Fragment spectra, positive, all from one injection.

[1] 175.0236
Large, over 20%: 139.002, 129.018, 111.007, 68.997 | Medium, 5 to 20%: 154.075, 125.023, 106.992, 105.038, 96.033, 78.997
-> The ion is C6H7O6+. Class: Carboxylic acids and derivatives. Confidence 1.00. Retention time: 1.9 min.
Annotated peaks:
  m/z 129.018 C5H5O4+ (loss of CH2O2)
  m/z 111.007 C5H3O3+ (loss of CH2O2 + H2O)
  m/z 68.997 C3HO2+
Candidates, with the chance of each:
  Citric acid, O=C(O)CC(O)(CC(=O)O)C(=O)O as [M+H-H2O]+ 0.29
  3,4-dihydroxyhexa-2,4-dienedioic acid, O=C(O)C=C(O)C(O)=CC(=O)O as [M+H]+ 0.17
  Aconitic acid, O=C(O)C=C(CC(=O)O)C(=O)O as [M+H]+ 0.15
  other 0.39

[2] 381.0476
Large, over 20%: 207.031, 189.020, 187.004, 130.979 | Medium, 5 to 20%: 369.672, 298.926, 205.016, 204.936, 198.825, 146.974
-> No annotation. Retention time: 2.1 min.

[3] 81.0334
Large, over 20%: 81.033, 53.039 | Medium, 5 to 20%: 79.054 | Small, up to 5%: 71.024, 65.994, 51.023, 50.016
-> The ion is C5H5O+. Confidence 0.97. Retention time: 2.2 min.
Annotated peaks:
  m/z 81.033 C5H5O+ (precursor)
  m/z 53.039 C4H5+ (loss of CO)
  m/z 51.023 C4H3+ (loss of CH2O)

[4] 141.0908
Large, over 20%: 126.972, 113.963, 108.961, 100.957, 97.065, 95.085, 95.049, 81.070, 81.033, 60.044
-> The ion is C8H13O2+. Confidence 0.99. Retention time: 2.3 min.
Annotated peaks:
  m/z 97.065 C6H9O+ (loss of C2H4O)
  m/z 95.085 C7H11+ (loss of CH2O2)
  m/z 95.049 C6H7O+ (loss of C2H6O)
  m/z 81.070 C6H9+ (loss of C2H4O2)
  m/z 81.033 C5H5O+ (loss of C3H8O)

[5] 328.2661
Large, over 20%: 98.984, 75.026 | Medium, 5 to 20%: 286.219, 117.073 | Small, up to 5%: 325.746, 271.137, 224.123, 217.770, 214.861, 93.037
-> Unknown. Retention time: 2.5 min.

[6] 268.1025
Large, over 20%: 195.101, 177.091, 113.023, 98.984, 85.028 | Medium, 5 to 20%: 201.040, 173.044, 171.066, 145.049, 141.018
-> C9H18NO8+; most likely C9H14O8 as [M+NH4]+. No structure assigned. Confidence 0.95. Retention time: 2.5 min.
Annotated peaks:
  m/z 201.040 C8H9O6+ (loss of CH9NO2)
  m/z 173.044 C7H9O5+ (loss of C2H9NO3)
  m/z 171.066 C8H11O4+ (loss of CH7NO4)
  m/z 145.049 C6H9O4+
  m/z 141.018 C6H5O4+
  m/z 113.023 C5H5O3+
  m/z 85.028 C4H5O2+

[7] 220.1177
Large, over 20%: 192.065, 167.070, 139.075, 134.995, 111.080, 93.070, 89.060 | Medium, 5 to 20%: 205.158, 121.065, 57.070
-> C9H18NO5+; most likely C9H14O5 as [M+NH4]+. No structure assigned. Confidence 0.97. Retention time: 2.6 min.
Annotated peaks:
  m/z 167.070 C9H11O3+ (loss of 2 H2O + NH3)
  m/z 139.075 C8H11O2+ (loss of CH7NO3)
  m/z 121.065 C8H9O+ (loss of CH9NO4)
  m/z 111.080 C7H11O+
  m/z 93.070 C7H9+
  m/z 89.060 C4H9O2+
  m/z 57.070 C4H9+

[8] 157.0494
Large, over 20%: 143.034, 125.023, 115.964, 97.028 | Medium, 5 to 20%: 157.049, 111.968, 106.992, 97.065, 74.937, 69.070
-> C7H9O4+; most likely C7H8O4 as [M+H]+. No structure assigned. Confidence 0.95. Retention time: 2.6 min.
Annotated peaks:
  m/z 157.049 C7H9O4+ (precursor)
  m/z 143.034 C6H7O4+ (loss of CH2)
  m/z 125.023 C6H5O3+ (loss of CH4O)
  m/z 97.028 C5H5O2+ (loss of C2H4O2)
  m/z 69.070 C5H9+ (loss of C2O4)

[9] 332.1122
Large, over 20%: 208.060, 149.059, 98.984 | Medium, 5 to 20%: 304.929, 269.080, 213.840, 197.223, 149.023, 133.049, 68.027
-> Best ion formula, uncertain: C17H18NO6+. Confidence 0.79. Retention time: 2.8 min.
Annotated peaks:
  m/z 269.080 C16H13O4+ (loss of CH5NO2)
  m/z 208.060 C10H10NO4+
  m/z 149.059 C9H9O2+
  m/z 149.023 C8H5O3+
  m/z 133.049 C5H9O4+

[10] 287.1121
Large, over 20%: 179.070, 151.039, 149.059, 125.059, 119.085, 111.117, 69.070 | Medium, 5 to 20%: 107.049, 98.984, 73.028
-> C13H19O7+; most likely C13H18O7 as [M+H]+. No structure assigned. Confidence 0.73. Retention time: 2.8 min.
Annotated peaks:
  m/z 179.070 C10H11O3+
  m/z 151.039 C8H7O3+
  m/z 149.059 C9H9O2+
  m/z 125.059 C7H9O2+
  m/z 119.085 C9H11+
  m/z 111.117 C8H15+
  m/z 107.049 C7H7O+
  m/z 73.028 C3H5O2+
  m/z 69.070 C5H9+

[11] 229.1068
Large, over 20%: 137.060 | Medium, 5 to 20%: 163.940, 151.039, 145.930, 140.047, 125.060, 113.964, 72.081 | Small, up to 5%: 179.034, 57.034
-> C11H17O5+; most likely C11H16O5 as [M+H]+. No structure assigned. Confidence 0.96. Retention time: 2.9 min.
Annotated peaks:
  m/z 151.039 C8H7O3+ (loss of C3H10O2)
  m/z 140.047 C7H8O3+•
  m/z 137.060 C8H9O2+ (loss of C3H8O3)
  m/z 125.060 C7H9O2+
  m/z 57.034 C3H5O+

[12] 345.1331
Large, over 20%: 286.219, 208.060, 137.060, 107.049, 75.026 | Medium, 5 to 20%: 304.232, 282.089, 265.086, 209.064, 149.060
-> Not annotated. Retention time: 2.9 min.

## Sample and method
Listed for the study as a whole: Aspergillaceae sp., Meruliaceae sp.
Mass spectrometer: Q Exactive Plus
Study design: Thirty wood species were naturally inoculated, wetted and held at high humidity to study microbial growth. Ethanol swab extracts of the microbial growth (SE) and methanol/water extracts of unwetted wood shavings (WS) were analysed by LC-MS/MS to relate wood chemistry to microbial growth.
Material: unwetted wood shavings
Extract: 50/50 methanol/water
Study: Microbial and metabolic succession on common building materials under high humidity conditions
